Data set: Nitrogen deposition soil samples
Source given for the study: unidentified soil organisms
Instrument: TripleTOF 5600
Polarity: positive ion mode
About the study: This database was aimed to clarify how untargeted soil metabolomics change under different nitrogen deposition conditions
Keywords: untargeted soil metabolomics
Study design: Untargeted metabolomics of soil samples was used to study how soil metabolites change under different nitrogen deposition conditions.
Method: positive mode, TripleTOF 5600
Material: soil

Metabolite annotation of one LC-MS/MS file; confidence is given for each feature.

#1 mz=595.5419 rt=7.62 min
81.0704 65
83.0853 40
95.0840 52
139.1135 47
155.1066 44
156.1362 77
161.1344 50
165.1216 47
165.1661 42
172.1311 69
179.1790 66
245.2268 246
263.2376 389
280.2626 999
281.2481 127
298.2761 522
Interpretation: The ion is C36H71N2O4+. Estimated probability 0.99.
Peaks:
  81.0704 C6H9+
  83.0853 C6H11+
  139.1135 C9H15O+
  155.1066 C9H15O2+
  161.1344 C12H17+
  179.1790 C13H23+
  245.2268 C18H29+
  263.2376 C18H31O+
  280.2626 C18H34NO+
  281.2481 C18H33O2+
  298.2761 C18H36NO2+

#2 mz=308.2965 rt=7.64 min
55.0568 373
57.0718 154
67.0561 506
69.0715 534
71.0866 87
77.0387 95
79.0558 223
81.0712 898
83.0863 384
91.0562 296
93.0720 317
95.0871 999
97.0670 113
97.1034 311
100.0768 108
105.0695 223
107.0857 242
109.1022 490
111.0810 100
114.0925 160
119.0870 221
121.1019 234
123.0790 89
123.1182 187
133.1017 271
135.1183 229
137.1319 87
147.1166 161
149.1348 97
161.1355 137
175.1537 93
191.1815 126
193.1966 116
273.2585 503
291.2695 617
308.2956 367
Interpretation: The ion is C20H38NO+. Possibly formed in the source. Estimated probability 1.00.
Peaks:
  69.0715 C5H9+
  71.0866 C5H11+
  77.0387 C6H5+
  79.0558 C6H7+
  81.0712 C6H9+
  83.0863 C6H11+
  95.0871 C7H11+
  100.0768 C5H10NO+
  105.0695 C8H9+
  107.0857 C8H11+
  109.1022 C8H13+
  111.0810 C7H11O+
  114.0925 C6H12NO+
  119.0870 C9H11+
  121.1019 C9H13+
  123.1182 C9H15+
  133.1017 C10H13+
  135.1183 C10H15+
  137.1319 C10H17+
  147.1166 C11H15+
  191.1815 C14H23+
  193.1966 C14H25+
  273.2585 C20H33+ (loss of H2O + NH3)
  291.2695 C20H35O+ (loss of NH3)
  308.2956 precursor

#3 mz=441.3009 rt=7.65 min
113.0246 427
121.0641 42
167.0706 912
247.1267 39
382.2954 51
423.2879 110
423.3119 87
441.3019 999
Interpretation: Likely formula C28H40O4 ([M+H]+, ion C28H41O4+). Estimated probability 0.90.
Peaks:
  113.0246 C5H5O3+
  121.0641 C8H9O+
  167.0706 C9H11O3+
  423.2879 C28H39O3+ (loss of H2O)
  441.3019 precursor
Possible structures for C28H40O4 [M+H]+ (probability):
  C=C1CCC2C3(C)CC(C=C(C)C)OC3CCC2(C)C1Cc1c(OC)oc(C)c(C)c1=O, p=0.21
  C=C1CCC2C3(C)CC(C=C(C)C)OC3CCC2(C)C1Cc1c(OC)c(C)c(C)oc1=O, p=0.04
  C=C(C)CC1CC2C(CCC3(C)C(Cc4c(OC)oc(C)c(C)c4=O)C(=C)CCC23C)O1, p=0.04
  not listed, p=0.71
